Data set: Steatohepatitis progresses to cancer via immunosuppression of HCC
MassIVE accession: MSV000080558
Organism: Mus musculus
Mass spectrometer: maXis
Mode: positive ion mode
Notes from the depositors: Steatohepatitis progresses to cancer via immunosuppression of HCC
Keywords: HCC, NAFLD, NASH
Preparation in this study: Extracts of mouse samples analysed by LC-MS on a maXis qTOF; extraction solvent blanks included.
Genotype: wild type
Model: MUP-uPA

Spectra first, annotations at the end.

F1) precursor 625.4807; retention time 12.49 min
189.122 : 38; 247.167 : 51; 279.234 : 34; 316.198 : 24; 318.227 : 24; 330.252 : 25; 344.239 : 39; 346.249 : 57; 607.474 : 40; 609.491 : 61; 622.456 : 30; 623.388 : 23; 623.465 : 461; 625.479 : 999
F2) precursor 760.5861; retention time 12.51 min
124.999 : 82; 184.074 : 999 C5H15NO4P+; 185.078 : 48; 756.491 : 48; 756.997 : 187; 757.496 : 157; 757.544 : 58; 758.007 : 86; 758.569 : 111; 760.585 : 241 C42H83NO8P+ precursor
F3) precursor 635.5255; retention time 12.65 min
217.031 : 131; 261.227 : 100; 507.470 : 139; 525.469 : 999 C36H61O2+; 526.473 : 221; 543.479 : 674 C36H63O3+ loss of C3H8O3; 544.480 : 206; 615.553 : 104; 617.517 : 188 C39H69O5+ loss of H2O; 632.493 : 141; 632.529 : 194; 633.427 : 280; 633.492 : 321; 635.520 : 438 C39H71O6+ precursor
F4) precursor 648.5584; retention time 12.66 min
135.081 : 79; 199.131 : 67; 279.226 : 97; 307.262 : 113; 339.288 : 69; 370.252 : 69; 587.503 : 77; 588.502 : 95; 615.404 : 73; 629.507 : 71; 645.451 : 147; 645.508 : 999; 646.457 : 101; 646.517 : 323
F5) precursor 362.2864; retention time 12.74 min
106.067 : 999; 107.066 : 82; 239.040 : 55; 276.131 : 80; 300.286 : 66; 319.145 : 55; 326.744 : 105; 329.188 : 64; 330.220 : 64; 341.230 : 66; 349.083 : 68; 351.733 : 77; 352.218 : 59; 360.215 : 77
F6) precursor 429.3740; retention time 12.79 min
149.097 : 31 C10H13O+; 160.088 : 25; 163.111 : 50; 165.091 : 274 C10H13O2+; 166.090 : 19; 177.090 : 44; 191.108 : 29 C12H15O2+; 201.136 : 18; 205.122 : 45; 219.138 : 30 C14H19O2+; 275.202 : 20 C18H27O2+; 401.343 : 26 C27H45O2+ loss of C2H4; 427.298 : 44; 429.373 : 999 C29H49O2+ precursor
F7) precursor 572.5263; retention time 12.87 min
264.269 : 165 C18H34N+; 265.254 : 55 C18H33O+; 272.260 : 37 C16H34NO2+; 282.279 : 282 C18H36NO+; 283.283 : 54; 300.290 : 139 C18H38NO2+; 536.506 : 81 C34H66NO3+ loss of 2 H2O; 537.508 : 40; 554.514 : 381 C34H68NO4+ loss of H2O; 555.523 : 162; 556.529 : 42; 569.417 : 70; 569.487 : 67; 572.529 : 999 C34H70NO5+ precursor
F8) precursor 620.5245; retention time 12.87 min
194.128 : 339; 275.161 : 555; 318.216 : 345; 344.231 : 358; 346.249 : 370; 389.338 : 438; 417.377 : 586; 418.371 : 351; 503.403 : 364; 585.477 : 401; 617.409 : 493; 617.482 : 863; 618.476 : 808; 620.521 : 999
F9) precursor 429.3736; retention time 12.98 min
85.102 : 31 C6H13+; 149.099 : 34; 151.076 : 28 C9H11O2+; 163.113 : 121 C11H15O+; 165.091 : 504 C10H13O2+; 166.092 : 30; 175.109 : 28; 177.090 : 73; 191.106 : 38; 205.124 : 88 C13H17O2+; 219.139 : 36 C14H19O2+; 233.153 : 28 C15H21O2+; 427.305 : 43; 429.373 : 999 C29H49O2+ precursor
F10) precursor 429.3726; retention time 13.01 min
109.103 : 21; 135.081 : 32 C9H11O+; 149.096 : 28 C10H13O+; 163.111 : 66; 165.091 : 366 C10H13O2+; 177.090 : 55; 191.106 : 52; 205.123 : 51 C13H17O2+; 219.138 : 28 C14H19O2+; 233.158 : 20; 247.164 : 25; 411.361 : 23 C29H47O+ loss of H2O; 427.300 : 44; 429.373 : 999 C29H49O2+ precursor
F11) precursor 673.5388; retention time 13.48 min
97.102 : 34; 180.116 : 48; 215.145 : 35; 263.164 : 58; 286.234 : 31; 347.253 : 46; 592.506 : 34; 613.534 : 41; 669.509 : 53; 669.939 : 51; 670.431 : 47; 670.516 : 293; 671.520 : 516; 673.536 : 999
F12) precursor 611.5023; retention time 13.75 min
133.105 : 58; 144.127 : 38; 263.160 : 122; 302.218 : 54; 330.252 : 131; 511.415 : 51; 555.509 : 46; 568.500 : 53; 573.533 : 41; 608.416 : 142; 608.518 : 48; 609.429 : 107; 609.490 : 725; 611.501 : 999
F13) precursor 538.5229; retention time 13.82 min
252.274 : 151; 264.269 : 999 C18H34N+; 265.272 : 290; 282.280 : 331 C18H36NO+; 520.455 : 61; 520.511 : 835 C34H66NO2+ loss of H2O; 521.513 : 243
F14) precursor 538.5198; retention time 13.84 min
252.269 : 98 C17H34N+; 264.268 : 999 C18H34N+; 265.275 : 136; 282.279 : 193 C18H36NO+; 283.279 : 52; 502.503 : 53; 520.510 : 744 C34H66NO2+ loss of H2O; 521.513 : 154; 522.520 : 46
F15) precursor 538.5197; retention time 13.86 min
252.268 : 92; 264.268 : 999; 265.273 : 173; 282.279 : 137 C18H36NO+; 502.496 : 65; 520.509 : 990 C34H66NO2+ loss of H2O; 521.512 : 337; 522.513 : 55
F16) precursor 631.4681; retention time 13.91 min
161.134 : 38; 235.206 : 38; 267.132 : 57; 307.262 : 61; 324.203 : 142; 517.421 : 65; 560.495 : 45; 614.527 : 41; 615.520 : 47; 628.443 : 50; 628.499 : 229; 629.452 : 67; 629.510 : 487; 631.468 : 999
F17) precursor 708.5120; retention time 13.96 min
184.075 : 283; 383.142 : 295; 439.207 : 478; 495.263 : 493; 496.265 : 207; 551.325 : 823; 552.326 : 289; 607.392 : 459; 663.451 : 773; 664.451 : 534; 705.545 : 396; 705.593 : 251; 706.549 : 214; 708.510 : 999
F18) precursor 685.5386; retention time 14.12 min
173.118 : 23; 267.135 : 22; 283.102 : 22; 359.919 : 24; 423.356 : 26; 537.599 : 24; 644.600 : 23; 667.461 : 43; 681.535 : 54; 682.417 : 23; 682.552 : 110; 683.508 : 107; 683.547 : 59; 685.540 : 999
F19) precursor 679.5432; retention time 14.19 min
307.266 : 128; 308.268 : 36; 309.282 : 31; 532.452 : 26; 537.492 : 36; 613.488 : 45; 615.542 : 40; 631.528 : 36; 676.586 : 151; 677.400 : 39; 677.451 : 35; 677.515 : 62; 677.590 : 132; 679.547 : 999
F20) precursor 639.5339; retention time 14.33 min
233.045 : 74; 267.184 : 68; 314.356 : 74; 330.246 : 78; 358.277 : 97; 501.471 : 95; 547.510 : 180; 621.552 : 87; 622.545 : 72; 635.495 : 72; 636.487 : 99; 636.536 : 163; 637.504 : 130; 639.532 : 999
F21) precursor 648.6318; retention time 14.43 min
135.118 : 71; 217.205 : 83; 252.264 : 263; 264.270 : 999 C18H34N+; 265.237 : 81; 265.273 : 339; 275.163 : 74; 282.282 : 178; 285.241 : 87; 613.564 : 76; 630.625 : 684; 631.626 : 376; 645.574 : 92; 646.547 : 109

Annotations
F1 (625.4807): Not annotated.
F2 (760.5861): PC 34:1, C42H82NO8P, [M+H]+; phosphatidylcholine by its class-specific fragments.
F3 (635.5255): Ion formula C39H71O6+; adduct and structure open.
F4 (648.5584): No confident match or formula.
F5 (362.2864): No confident match or formula.
F6 (429.3740): Ion formula C29H49O2+; adduct and structure open.
F7 (572.5263): Likely formula C34H69NO5 ([M+H]+, ion C34H70NO5+).
F8 (620.5245): No annotation.
F9 (429.3736): Ion formula C29H49O2+; adduct and structure open. Class: Prenol lipids.
Possible structures for C29H48O2 [M+H]+ (probability): Cc1c(C)c2c(c(C)c1O)CCC(C)(C=CCC(C)CCCC(C)CCCC(C)C)O2 (26%); none of these (74%)
F10 (429.3726): Ion formula C29H49O2+; adduct and structure open. Class: Prenol lipids.
Possible structures for C29H48O2 [M+H]+ (probability): Cc1c(C)c2c(c(C)c1O)CCC(C)(C=CCC(C)CCCC(C)CCCC(C)C)O2 (26%); none of these (74%)
F11 (673.5388): Unknown.
F12 (611.5023): Unassigned.
F13 (538.5229): ceramide; Cer 18:1;O2/16:0; C34H67NO3; [M+H]+.
F14 (538.5198): Cer 18:1;O2/16:0, C34H67NO3, [M+H]+; ceramide by its class-specific fragments.
F15 (538.5197): Level 3: Cer 18:1;O2/16:0 | C34H67NO3 | [M+H]+.
F16 (631.4681): No confident match or formula.
F17 (708.5120): No annotation.
F18 (685.5386): No confident match or formula.
F19 (679.5432): Unknown.
F20 (639.5339): No annotation.
F21 (648.6318): Lipid: Cer 18:1;O2/24:1 (C42H81NO3, [M+H]+).
